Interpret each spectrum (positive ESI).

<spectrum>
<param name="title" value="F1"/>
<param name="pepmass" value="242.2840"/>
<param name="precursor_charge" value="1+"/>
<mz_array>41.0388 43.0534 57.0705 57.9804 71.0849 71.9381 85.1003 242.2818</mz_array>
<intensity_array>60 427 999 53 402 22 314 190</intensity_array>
<assignment>"C3H5+" "C3H7+" "C4H9+" "" "C5H11+" "" "C6H13+" "precursor"</assignment>
</spectrum>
The ion is C16H36N+. (p = 1.00). Retention 5.2 min.

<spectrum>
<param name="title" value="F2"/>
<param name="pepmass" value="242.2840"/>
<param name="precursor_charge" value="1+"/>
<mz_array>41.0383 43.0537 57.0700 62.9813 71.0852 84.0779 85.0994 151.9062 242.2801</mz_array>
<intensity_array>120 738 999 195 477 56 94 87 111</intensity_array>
<assignment>"C3H5+" "C3H7+" "C4H9+" "" "C5H11+" "" "" "" ""</assignment>
</spectrum>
The ion is C16H36N+. (p = 1.00). Retention 5.1 min.

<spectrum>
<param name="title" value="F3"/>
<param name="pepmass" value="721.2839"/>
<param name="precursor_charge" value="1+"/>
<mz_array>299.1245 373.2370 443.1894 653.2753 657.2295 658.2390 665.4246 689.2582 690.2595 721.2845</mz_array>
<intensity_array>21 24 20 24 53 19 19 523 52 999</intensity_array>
<assignment>"" "" "" "" "" "" "" "C37H38N4NaO8+ loss of CH4O" "" "precursor"</assignment>
</spectrum>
C38H42N4NaO9+; most likely C38H42N4O9 as [M+Na]+. No structure assigned. Another ion of the same compound would help confirm this. (p = 0.90). Retention 5.1 min.

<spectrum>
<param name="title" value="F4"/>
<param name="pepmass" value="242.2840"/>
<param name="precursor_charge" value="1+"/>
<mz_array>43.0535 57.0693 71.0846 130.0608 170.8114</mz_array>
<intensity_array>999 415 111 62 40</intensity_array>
<assignment>"C3H7+" "C4H9+" "C5H11+" "" ""</assignment>
</spectrum>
The ion is C16H36N+. (p = 1.00). Retention 5.1 min.

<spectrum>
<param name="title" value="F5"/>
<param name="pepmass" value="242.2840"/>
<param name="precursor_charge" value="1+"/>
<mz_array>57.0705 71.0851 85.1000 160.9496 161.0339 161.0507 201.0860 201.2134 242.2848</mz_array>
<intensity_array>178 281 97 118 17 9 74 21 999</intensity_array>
<assignment>"C4H9+" "C5H11+" "C6H13+" "" "" "" "" "" "precursor"</assignment>
</spectrum>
The ion is C16H36N+. (p = 1.00). Retention 5.2 min.

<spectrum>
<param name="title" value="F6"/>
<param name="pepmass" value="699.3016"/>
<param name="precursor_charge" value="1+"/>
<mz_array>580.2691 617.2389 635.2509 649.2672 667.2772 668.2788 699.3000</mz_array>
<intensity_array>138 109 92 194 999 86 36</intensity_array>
<assignment>"C36H38NO6+" "C36H33N4O6+ loss of C2H10O3" "C36H35N4O7+ loss of C2H8O2" "C37H37N4O7+ loss of CH6O2" "C37H39N4O8+ loss of CH4O" "" "precursor"</assignment>
</spectrum>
C38H43N4O9+; most likely C38H42N4O9 as [M+H]+. No structure assigned. Class: Tetrapyrroles and derivatives. (p = 0.92). Retention 5.1 min.
Structure candidates for C38H42N4O9 [M+H]+, most likely first: 0.11 COC(=O)CCC1=C(CC(=O)OC)c2cc3[nH]c(cc4nc(cc5[nH]c(cc1n2)c(CCC(=O)OC)c5CC(=O)OC)C(C)(C)C4=O)c(C)c3C; 0.07 COC(=O)CCC1=C(CC(=O)OC)c2cc3[nH]c(cc4nc(cc5[nH]c(cc1n2)c(CCC(=O)OC)c5CC(=O)OC)C(=O)C4(C)C)c(C)c3C; 0.82 something else

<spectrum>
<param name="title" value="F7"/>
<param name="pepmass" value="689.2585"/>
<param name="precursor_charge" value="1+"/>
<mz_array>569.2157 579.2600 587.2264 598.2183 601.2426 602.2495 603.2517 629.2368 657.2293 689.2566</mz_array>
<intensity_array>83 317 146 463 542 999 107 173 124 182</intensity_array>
<assignment>"" "" "" "" "" "" "" "" "C36H34N4NaO7+ loss of CH4O" "precursor"</assignment>
</spectrum>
C37H38N4NaO8+; most likely C37H38N4O8 as [M+Na]+. No structure assigned. Another ion of the same compound would help confirm this. (p = 0.90). Retention 5.1 min.

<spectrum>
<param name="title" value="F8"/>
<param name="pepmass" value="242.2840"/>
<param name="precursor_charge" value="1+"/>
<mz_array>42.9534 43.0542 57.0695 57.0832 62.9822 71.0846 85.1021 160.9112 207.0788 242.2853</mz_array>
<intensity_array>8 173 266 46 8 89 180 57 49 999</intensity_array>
<assignment>"" "C3H7+" "C4H9+" "" "" "C5H11+" "C6H13+" "" "" "precursor"</assignment>
</spectrum>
The ion is C16H36N+. (p = 1.00). Retention 5.1 min.

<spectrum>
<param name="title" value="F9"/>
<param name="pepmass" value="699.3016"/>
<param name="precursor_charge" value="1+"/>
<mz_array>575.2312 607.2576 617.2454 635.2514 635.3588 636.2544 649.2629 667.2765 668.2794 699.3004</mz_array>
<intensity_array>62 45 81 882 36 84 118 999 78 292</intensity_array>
<assignment>"" "C35H35N4O6+ loss of C3H8O3" "C34H37N2O9+ loss of C4H6N2" "C36H35N4O7+ loss of C2H8O2" "" "" "C37H37N4O7+ loss of CH6O2" "C37H39N4O8+ loss of CH4O" "" "precursor"</assignment>
</spectrum>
C38H43N4O9+; most likely C38H42N4O9 as [M+H]+. No structure assigned. (p = 0.95). Retention 5.1 min.
Structure candidates for C38H42N4O9 [M+H]+, most likely first: 0.10 COC(=O)CCC1=C(CC(=O)OC)c2cc3[nH]c(cc4nc(cc5[nH]c(cc1n2)c(CCC(=O)OC)c5CC(=O)OC)C(C)(C)C4=O)c(C)c3C; 0.08 COC(=O)CCC1=C(CC(=O)OC)c2cc3[nH]c(cc4nc(cc5[nH]c(cc1n2)c(CCC(=O)OC)c5CC(=O)OC)C(=O)C4(C)C)c(C)c3C; 0.04 CCc1c(C)c2cc3[nH]c(cc4nc(c(C(C(=O)OC)C(=O)OC)c5nc(cc1[nH]2)C(C)=C5C(=O)OC)C(CCC(=O)OC)C4C)c(C)c3C=O (in silico); 0.78 something else

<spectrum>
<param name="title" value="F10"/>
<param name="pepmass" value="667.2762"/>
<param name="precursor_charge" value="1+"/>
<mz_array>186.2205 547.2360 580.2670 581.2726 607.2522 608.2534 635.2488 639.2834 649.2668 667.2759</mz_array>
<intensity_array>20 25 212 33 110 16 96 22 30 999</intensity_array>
<assignment>"" "C33H31N4O4+" "" "" "C35H35N4O6+ loss of C2H4O2" "" "C36H35N4O7+ loss of CH4O" "C36H39N4O7+ loss of CO" "C37H37N4O7+ loss of H2O" "precursor"</assignment>
</spectrum>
C37H39N4O8+; most likely C37H38N4O8 as [M+H]+. No structure assigned. (p = 0.93). Retention 5.2 min.

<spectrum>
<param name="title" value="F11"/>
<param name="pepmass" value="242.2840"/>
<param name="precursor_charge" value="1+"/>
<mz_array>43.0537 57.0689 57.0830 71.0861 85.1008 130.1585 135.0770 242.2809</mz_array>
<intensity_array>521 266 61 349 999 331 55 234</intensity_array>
<assignment>"C3H7+" "C4H9+" "" "C5H11+" "C6H13+" "C8H20N+" "" "precursor"</assignment>
</spectrum>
The ion is C16H36N+. Class: Organonitrogen compounds. (p = 1.00). Retention 5.2 min.

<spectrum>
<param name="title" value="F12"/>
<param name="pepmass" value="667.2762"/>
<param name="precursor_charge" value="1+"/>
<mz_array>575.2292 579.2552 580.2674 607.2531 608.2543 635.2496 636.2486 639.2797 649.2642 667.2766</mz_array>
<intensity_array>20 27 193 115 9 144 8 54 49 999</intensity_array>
<assignment>"C34H31N4O5+ loss of C3H8O3" "" "" "C35H35N4O6+ loss of C2H4O2" "" "C36H35N4O7+ loss of CH4O" "" "C36H39N4O7+ loss of CO" "C37H37N4O7+ loss of H2O" "precursor"</assignment>
</spectrum>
C37H39N4O8+; most likely C37H38N4O8 as [M+H]+. No structure assigned. (p = 0.97). Retention 5.1 min.

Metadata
Source: Thapsia garganica
Preparation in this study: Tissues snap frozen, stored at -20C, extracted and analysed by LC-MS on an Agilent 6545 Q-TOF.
Data set: Thapsia Chemical Defense
Keywords: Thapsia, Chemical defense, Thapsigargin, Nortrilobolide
